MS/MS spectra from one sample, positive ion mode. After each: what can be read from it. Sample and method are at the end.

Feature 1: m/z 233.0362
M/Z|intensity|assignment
111.000|0.11|C6H4Cl+ (C7H6O2 lost)
121.029|0.46|C7H5O2+ (C6H5Cl lost)
138.994|1.00|C7H4ClO+ (C6H6O lost)
233.035|0.07|C13H10ClO2+ precursor
Result: C13H10ClO2+; most likely C13H9ClO2 as [M+H]+. No structure assigned. Likely class: Benzene and substituted derivatives. Confidence 0.99.
Candidates for C13H9ClO2 [M+H]+, with the chance of each: 4-Chloro-4'-hydroxybenzophenone, O=C(c1ccc(O)cc1)c1ccc(Cl)cc1, p=0.07 | (4-chlorophenyl)-(2-hydroxyphenyl)methanone, O=C(c1ccc(Cl)cc1)c1ccccc1O, p=0.04 | other, p=0.89

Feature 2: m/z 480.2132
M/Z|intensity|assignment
152.071|0.07|C8H10NO2+
194.080|0.43|C10H12NO3+
270.111|0.05|C16H16NO3+
287.138|1.00|C16H19N2O3+ (C10H11NO3 lost)
288.141|0.06|
299.138|0.91|C17H19N2O3+ (C9H11NO3 lost)
300.141|0.08|
480.209|0.06|C26H30N3O6+ precursor
Result: C26H30N3O6+; most likely C26H29N3O6 as [M+H]+. No structure assigned. Likely class: Tetrapyrroles and derivatives. Confidence 0.95.
Candidates for C26H29N3O6 [M+H]+, with the chance of each: C=CC1=C(C)C(=Cc2[nH]c(Cc3[nH]c(C=O)c(C)c3CCC(=O)O)c(CCC(=O)O)c2C)NC1=O, p=0.22 | C=CC1=C(C)C(=O)NC1=Cc1[nH]c(Cc2[nH]c(C=O)c(C)c2CCC(=O)O)c(CCC(=O)O)c1C, p=0.18 | other, p=0.60

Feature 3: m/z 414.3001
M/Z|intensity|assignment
69.034|0.04|C4H5O+
76.040|0.28|C2H6NO2+
81.069|0.07|C6H9+
107.086|0.10|C8H11+
119.086|1.00|C9H11+
121.100|0.05|C9H13+
135.080|0.22|C9H11O+
135.117|0.05|C10H15+
147.115|0.04|
149.131|0.08|C11H17+
158.081|0.10|C7H12NO3+
161.131|0.08|C12H17+
175.146|0.07|
189.161|0.05|
201.163|0.14|C15H21+
215.179|0.09|C16H23+ (C10H17NO3 lost)
225.162|0.06|
288.969|0.14|
321.256|0.12|C24H33+ (C2H7NO3 lost)
339.267|0.20|C24H35O+ (C2H5NO2 lost)
372.991|0.10|
414.298|0.22|C26H40NO3+ precursor
Result: The ion is C26H40NO3+. Likely class: Steroids and steroid derivatives. Confidence 1.00.

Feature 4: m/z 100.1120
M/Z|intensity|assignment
41.039|0.05|C3H5+ (C3H9N lost)
42.033|0.05|C2H4N+ (C4H10 lost)
44.013|0.07|
44.050|1.00|C2H6N+ (C4H8 lost)
55.055|0.60|C4H7+ (C2H7N lost)
55.935|0.31|
56.049|0.10|C3H6N+ (C3H8 lost)
58.029|0.08|
70.065|0.07|C4H8N+ (C2H6 lost)
71.930|0.78|
71.950|0.12|
72.081|0.16|C4H10N+ (C2H4 lost)
72.937|0.65|
83.085|0.05|C6H11+ (NH3 lost)
100.112|0.16|C6H14N+ precursor
Result: C6H14N+; most likely C6H13N as [M+H]+. No structure assigned. Confidence 0.97.
Candidates for C6H13N [M+H]+, with the chance of each: CC1CCCCN1, p=0.23 | 4-Methylpiperidine, CC1CCNCC1, p=0.06 | Hexamethyleneimine, C1CCCNCC1, p=0.05 | Cyclohexylamine, NC1CCCCC1, p=0.05 | other, p=0.61

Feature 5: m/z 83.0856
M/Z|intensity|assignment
41.039|0.21|C3H5+ (C3H6 lost)
53.039|0.10|C4H5+ (C2H6 lost)
53.940|0.21|
55.055|1.00|C4H7+ (C2H4 lost)
55.934|0.07|
56.051|0.08|
64.979|0.10|
67.054|0.11|C5H7+ (CH4 lost)
Result: The ion is C6H11+. Confidence 0.94.

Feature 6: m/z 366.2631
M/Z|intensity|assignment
41.039|0.10|C3H5+
60.080|0.23|C3H10N+
85.029|1.00|C4H5O2+
99.043|0.12|C5H7O2+
107.049|0.12|C7H7O+
112.075|0.20|C6H10NO+
128.965|0.18|
133.099|0.10|
135.115|0.08|
138.053|0.12|
143.028|0.10|
144.101|0.09|C7H14NO2+
149.056|0.08|
150.133|0.09|
161.131|0.07|C12H17+
163.146|0.13|
184.065|0.08|
223.077|0.08|
258.069|0.24|
299.134|0.10|
307.101|0.09|
366.264|0.85|C21H36NO4+ precursor
Result: CAR 14:3, C21H35NO4, [M+H]+; acylcarnitine by its class-specific fragments. Double-bond position and branching are not determined.

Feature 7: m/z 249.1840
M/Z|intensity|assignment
55.054|0.25|C4H7+ (C12H18O2 lost)
59.050|0.14|
69.070|0.16|C5H9+ (C11H16O2 lost)
71.049|0.13|C4H7O+ (C12H18O lost)
81.070|0.40|C6H9+ (C10H16O2 lost)
83.087|0.17|
91.054|0.40|C7H7+ (C9H18O2 lost)
93.070|0.20|C7H9+ (C9H16O2 lost)
95.085|0.40|C7H11+ (C9H14O2 lost)
105.070|0.34|C8H9+ (C8H16O2 lost)
107.086|0.56|C8H11+ (C8H14O2 lost)
109.101|0.24|C8H13+ (C8H12O2 lost)
121.100|0.14|C9H13+ (C7H12O2 lost)
133.100|0.34|
135.116|0.19|C10H15+ (C6H10O2 lost)
147.115|0.18|
149.130|0.24|
175.109|0.18|
189.163|1.00|C14H21+ (C2H4O2 lost)
213.163|0.25|C16H21+ (2 H2O lost)
231.173|0.19|C16H23O+ (H2O lost)
249.184|0.14|C16H25O2+ precursor
Result: The ion is C16H25O2+. Confidence 1.00.

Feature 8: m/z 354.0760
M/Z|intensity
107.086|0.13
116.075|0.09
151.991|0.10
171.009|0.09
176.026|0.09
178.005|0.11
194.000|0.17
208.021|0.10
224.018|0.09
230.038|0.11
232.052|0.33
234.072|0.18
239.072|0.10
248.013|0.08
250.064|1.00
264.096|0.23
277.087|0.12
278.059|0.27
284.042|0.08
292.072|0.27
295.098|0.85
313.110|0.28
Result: No annotation.

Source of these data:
Source: Homo sapiens
Instrument: 6545 Q-TOF LC/MS
Title: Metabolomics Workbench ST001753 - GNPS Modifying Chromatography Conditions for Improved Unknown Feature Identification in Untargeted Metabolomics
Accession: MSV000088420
